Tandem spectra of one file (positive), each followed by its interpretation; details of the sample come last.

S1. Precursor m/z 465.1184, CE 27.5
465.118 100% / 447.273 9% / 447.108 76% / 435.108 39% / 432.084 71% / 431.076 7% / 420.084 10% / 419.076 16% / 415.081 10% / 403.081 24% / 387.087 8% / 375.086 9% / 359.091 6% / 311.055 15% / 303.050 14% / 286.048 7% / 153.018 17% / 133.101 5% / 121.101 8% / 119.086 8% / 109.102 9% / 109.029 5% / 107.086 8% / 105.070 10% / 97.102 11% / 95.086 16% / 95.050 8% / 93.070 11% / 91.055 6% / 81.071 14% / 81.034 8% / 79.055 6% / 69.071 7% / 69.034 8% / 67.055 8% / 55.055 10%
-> The ion is C25H21O9+. Estimated probability 1.00.
Annotated peaks: 55.055 = C4H7+ | 67.055 = C5H7+ | 69.034 = C4H5O+ | 69.071 = C5H9+ | 79.055 = C6H7+ | 81.034 = C5H5O+ | 81.071 = C6H9+ | 91.055 = C7H7+ | 93.070 = C7H9+ | 95.050 = C6H7O+ | 95.086 = C7H11+ | 105.070 = C8H9+ | 107.086 = C8H11+ | 109.029 = C6H5O2+ | 119.086 = C9H11+ | 121.101 = C9H13+ | 133.101 = C10H13+ | 153.018 = C7H5O4+ | 303.050 = C15H11O7+ loss of C10H10O2 | 311.055 = C17H11O6+ loss of C8H10O3 | 359.091 = C22H15O5+ loss of C3H6O4 | 375.086 = C22H15O6+ loss of C3H6O3 | 387.087 = C23H15O6+ loss of C2H6O3 | 403.081 = C23H15O7+ loss of C2H6O2 | 415.081 = C24H15O7+ loss of CH6O2 | 419.076 = C23H15O8+ loss of C2H6O | 420.084 = C23H16O8+• | 431.076 = C24H15O8+ loss of CH6O | 432.084 = C24H16O8+• | 435.108 = C24H19O8+ loss of CH2O | 447.108 = C25H19O8+ loss of H2O | 465.118 = C25H21O9+ (precursor)

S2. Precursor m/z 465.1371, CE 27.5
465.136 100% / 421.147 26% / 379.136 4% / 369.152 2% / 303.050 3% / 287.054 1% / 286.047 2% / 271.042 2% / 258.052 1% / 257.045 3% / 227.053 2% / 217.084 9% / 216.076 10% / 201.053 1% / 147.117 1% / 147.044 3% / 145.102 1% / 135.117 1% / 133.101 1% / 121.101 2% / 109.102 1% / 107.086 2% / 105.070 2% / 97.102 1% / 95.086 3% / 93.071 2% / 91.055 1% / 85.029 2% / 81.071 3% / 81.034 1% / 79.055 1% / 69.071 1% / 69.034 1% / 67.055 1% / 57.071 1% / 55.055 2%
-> C20H26NaO11+; most likely C20H26O11 as [M+Na]+. No structure assigned. Estimated probability 0.97.
Annotated peaks: 55.055 = C4H7+ | 67.055 = C5H7+ | 69.034 = C4H5O+ | 69.071 = C5H9+ | 79.055 = C6H7+ | 81.034 = C5H5O+ | 81.071 = C6H9+ | 85.029 = C4H5O2+ | 91.055 = C7H7+ | 93.071 = C7H9+ | 95.086 = C7H11+ | 97.102 = C7H13+ | 105.070 = C8H9+ | 107.086 = C8H11+ | 109.102 = C8H13+ | 121.101 = C9H13+ | 133.101 = C10H13+ | 135.117 = C10H15+ | 145.102 = C11H13+ | 147.044 = C9H7O2+ | 147.117 = C11H15+ | 201.053 = C10H10NaO3+ | 216.076 = C11H13NaO3+• | 217.084 = C11H14NaO3+ | 227.053 = C8H12NaO6+ | 271.042 = C9H12NaO8+ loss of C11H14O3 | 287.054 = C13H12NaO6+ loss of C7H14O5 | 379.136 = C17H24NaO8+ loss of C3H2O3 | 421.147 = C19H26NaO9+ loss of CO2 | 465.136 = C20H26NaO11+ (precursor)

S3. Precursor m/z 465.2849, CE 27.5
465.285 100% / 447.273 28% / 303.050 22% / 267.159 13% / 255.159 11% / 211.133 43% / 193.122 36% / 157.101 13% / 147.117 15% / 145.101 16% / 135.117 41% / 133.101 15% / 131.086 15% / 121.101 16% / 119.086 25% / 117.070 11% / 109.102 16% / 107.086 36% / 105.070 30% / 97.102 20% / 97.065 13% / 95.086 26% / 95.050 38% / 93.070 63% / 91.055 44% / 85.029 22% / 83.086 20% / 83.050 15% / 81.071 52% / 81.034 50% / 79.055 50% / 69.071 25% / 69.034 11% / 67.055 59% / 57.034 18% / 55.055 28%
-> The ion is C26H41O7+. Estimated probability 0.96.
Annotated peaks: 55.055 = C4H7+ | 57.034 = C3H5O+ | 67.055 = C5H7+ | 69.034 = C4H5O+ | 69.071 = C5H9+ | 79.055 = C6H7+ | 81.034 = C5H5O+ | 81.071 = C6H9+ | 83.050 = C5H7O+ | 83.086 = C6H11+ | 85.029 = C4H5O2+ | 91.055 = C7H7+ | 93.070 = C7H9+ | 95.050 = C6H7O+ | 95.086 = C7H11+ | 97.065 = C6H9O+ | 97.102 = C7H13+ | 105.070 = C8H9+ | 107.086 = C8H11+ | 109.102 = C8H13+ | 117.070 = C9H9+ | 119.086 = C9H11+ | 121.101 = C9H13+ | 131.086 = C10H11+ | 133.101 = C10H13+ | 135.117 = C10H15+ | 145.101 = C11H13+ | 147.117 = C11H15+ | 157.101 = C12H13+ | 193.122 = C12H17O2+ | 211.133 = C12H19O3+ | 255.159 = C14H23O4+ | 267.159 = C15H23O4+ loss of C11H18O3 | 447.273 = C26H39O6+ loss of H2O | 465.285 = C26H41O7+ (precursor)

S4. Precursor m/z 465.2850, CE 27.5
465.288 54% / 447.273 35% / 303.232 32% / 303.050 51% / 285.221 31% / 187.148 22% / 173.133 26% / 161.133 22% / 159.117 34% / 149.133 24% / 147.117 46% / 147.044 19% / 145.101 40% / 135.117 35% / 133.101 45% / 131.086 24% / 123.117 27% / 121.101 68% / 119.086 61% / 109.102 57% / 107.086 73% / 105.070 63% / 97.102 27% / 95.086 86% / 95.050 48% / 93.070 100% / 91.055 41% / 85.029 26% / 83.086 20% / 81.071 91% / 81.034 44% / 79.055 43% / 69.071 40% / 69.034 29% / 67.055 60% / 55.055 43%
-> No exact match. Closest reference: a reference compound, COC1OC(O)C2(CCC3(O2)C(C)CC2OC(=O)C4(C)CCCC3(C)C24)C1O ([M+H]+ 397.2221), shifted by +68.0626 (+C5H8). Ion C26H41O7+, neutral C26H40O7. The formula is firmer than the structure.
Annotated peaks: 55.055 = C4H7+ | 67.055 = C5H7+ | 69.034 = C4H5O+ | 69.071 = C5H9+ | 79.055 = C6H7+ | 81.034 = C5H5O+ | 81.071 = C6H9+ | 91.055 = C7H7+ | 93.070 = C7H9+ | 95.050 = C6H7O+ | 95.086 = C7H11+ | 105.070 = C8H9+ | 107.086 = C8H11+ | 109.102 = C8H13+ | 119.086 = C9H11+ | 121.101 = C9H13+ | 123.117 = C9H15+ | 131.086 = C10H11+ | 133.101 = C10H13+ | 135.117 = C10H15+ | 145.101 = C11H13+ | 147.117 = C11H15+ | 149.133 = C11H17+ | 159.117 = C12H15+ | 161.133 = C12H17+ | 173.133 = C13H17+ | 187.148 = C14H19+ | 465.288 = C26H41O7+ (precursor)

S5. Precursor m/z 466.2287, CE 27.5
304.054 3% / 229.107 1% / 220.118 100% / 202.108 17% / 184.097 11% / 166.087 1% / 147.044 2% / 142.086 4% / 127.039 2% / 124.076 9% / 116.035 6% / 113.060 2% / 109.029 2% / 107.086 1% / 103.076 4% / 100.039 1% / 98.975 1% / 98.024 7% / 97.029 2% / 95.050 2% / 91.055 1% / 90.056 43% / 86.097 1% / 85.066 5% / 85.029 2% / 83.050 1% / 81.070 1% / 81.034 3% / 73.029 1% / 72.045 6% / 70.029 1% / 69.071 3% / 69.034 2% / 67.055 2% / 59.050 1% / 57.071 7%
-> The ion is C20H36NO11+. Estimated probability 0.99.
Annotated peaks: 57.071 = C4H9+ | 72.045 = C3H6NO+ | 85.066 = C5H9O+ | 90.056 = C3H8NO2+ | 98.024 = C4H4NO2+ | 116.035 = C4H6NO3+ | 124.076 = C7H10NO+ | 142.086 = C7H12NO2+ | 184.097 = C9H14NO3+ | 202.108 = C9H16NO4+ | 220.118 = C9H18NO5+

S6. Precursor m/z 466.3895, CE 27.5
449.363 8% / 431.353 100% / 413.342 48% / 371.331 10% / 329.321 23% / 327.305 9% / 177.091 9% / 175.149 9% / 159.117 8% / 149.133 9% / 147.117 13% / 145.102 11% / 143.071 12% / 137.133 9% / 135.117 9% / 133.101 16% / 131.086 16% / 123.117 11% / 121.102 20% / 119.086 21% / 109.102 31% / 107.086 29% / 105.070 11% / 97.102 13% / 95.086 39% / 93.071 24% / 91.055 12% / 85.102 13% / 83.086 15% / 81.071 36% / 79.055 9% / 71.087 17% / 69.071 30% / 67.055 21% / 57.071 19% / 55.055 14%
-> The ion is C28H52NO4+. Estimated probability 0.98.
Annotated peaks: 55.055 = C4H7+ | 57.071 = C4H9+ | 67.055 = C5H7+ | 69.071 = C5H9+ | 71.087 = C5H11+ | 79.055 = C6H7+ | 81.071 = C6H9+ | 83.086 = C6H11+ | 85.102 = C6H13+ | 91.055 = C7H7+ | 93.071 = C7H9+ | 95.086 = C7H11+ | 97.102 = C7H13+ | 105.070 = C8H9+ | 107.086 = C8H11+ | 109.102 = C8H13+ | 119.086 = C9H11+ | 121.102 = C9H13+ | 123.117 = C9H15+ | 131.086 = C10H11+ | 133.101 = C10H13+ | 135.117 = C10H15+ | 137.133 = C10H17+ | 143.071 = C7H11O3+ | 145.102 = C11H13+ | 147.117 = C11H15+ | 149.133 = C11H17+ | 159.117 = C12H15+ | 175.149 = C13H19+ | 177.091 = C11H13O2+ | 329.321 = C24H41+ loss of C4H11NO4 | 371.331 = C26H43O+ loss of C2H9NO3 | 413.342 = C28H45O2+ loss of 2 H2O + NH3 | 431.353 = C28H47O3+ loss of H2O + NH3 | 449.363 = C28H49O4+ loss of NH3

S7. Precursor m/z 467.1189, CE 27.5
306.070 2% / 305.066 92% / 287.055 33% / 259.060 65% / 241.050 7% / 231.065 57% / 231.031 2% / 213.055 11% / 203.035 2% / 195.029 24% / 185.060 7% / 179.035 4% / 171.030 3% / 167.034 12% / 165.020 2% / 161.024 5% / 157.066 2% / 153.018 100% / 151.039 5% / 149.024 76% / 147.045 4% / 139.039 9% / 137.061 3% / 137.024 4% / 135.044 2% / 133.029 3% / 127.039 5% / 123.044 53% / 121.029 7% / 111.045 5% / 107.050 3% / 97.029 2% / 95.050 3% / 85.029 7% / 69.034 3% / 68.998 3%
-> [M+H]+ of C21H22O12: Taxifolin 7-glucoside, O=C1c2c(O)cc(OC3OC(CO)C(O)C(O)C3O)cc2OC(c2ccc(O)c(O)c2)C1O, or an isomer much like it. Likely class: Flavonoids. Estimated probability 0.95.
Candidates for C21H22O12 [M+H]+, with the chance of each: Taxifolin 7-glucoside, O=C1c2c(O)cc(OC3OC(CO)C(O)C(O)C3O)cc2OC(c2ccc(O)c(O)c2)C1O (9%) | Taxifolin-3-glucoside, O=C1c2c(O)cc(O)cc2OC(c2ccc(O)c(O)c2)C1OC1OC(CO)C(O)C(O)C1O (5%) | O=C1c2c(O)cc(O)cc2OC(c2ccc(O)c(OC3OC(CO)C(O)C(O)C3O)c2)C1O (4%) | something else (82%)
Annotated peaks: 85.029 = C4H5O2+ | 111.045 = C6H7O2+ | 121.029 = C7H5O2+ | 123.044 = C7H7O2+ | 127.039 = C6H7O3+ | 139.039 = C7H7O3+ | 147.045 = C9H7O2+ | 149.024 = C8H5O3+ | 151.039 = C8H7O3+ | 153.018 = C7H5O4+ | 161.024 = C9H5O3+ | 167.034 = C8H7O4+ | 185.060 = C12H9O2+ | 195.029 = C9H7O5+ | 213.055 = C13H9O3+ | 231.065 = C13H11O4+ | 241.050 = C14H9O4+ | 259.060 = C14H11O5+ | 287.055 = C15H11O6+ loss of C6H12O6 | 305.066 = C15H13O7+ loss of C6H10O5

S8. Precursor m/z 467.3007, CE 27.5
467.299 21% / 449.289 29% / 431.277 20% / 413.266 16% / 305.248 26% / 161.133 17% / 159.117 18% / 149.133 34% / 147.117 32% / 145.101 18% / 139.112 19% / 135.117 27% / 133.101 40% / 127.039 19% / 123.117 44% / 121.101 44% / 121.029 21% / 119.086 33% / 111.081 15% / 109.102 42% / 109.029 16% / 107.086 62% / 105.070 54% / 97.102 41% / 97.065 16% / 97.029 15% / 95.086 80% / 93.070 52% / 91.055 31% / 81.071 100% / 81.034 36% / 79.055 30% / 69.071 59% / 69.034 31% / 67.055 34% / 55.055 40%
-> Best ion formula, uncertain: C26H43O7+. Estimated probability 0.78.
Annotated peaks: 55.055 = C4H7+ | 67.055 = C5H7+ | 69.034 = C4H5O+ | 69.071 = C5H9+ | 79.055 = C6H7+ | 81.034 = C5H5O+ | 81.071 = C6H9+ | 91.055 = C7H7+ | 93.070 = C7H9+ | 95.086 = C7H11+ | 97.029 = C5H5O2+ | 97.065 = C6H9O+ | 97.102 = C7H13+ | 105.070 = C8H9+ | 107.086 = C8H11+ | 109.029 = C6H5O2+ | 109.102 = C8H13+ | 111.081 = C7H11O+ | 119.086 = C9H11+ | 121.029 = C7H5O2+ | 121.101 = C9H13+ | 123.117 = C9H15+ | 127.039 = C6H7O3+ | 133.101 = C10H13+ | 135.117 = C10H15+ | 139.112 = C9H15O+ | 145.101 = C11H13+ | 147.117 = C11H15+ | 149.133 = C11H17+ | 159.117 = C12H15+ | 161.133 = C12H17+ | 305.248 = C20H33O2+ loss of C6H10O5 | 449.289 = C26H41O6+ loss of H2O | 467.299 = C26H43O7+ (precursor)

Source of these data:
Species named by the depositors: Salix chienii
Mass spectrometer: Q Exactive
Data set: Reference metabolome of Salix chienii, several tissues, redundant spectra removed
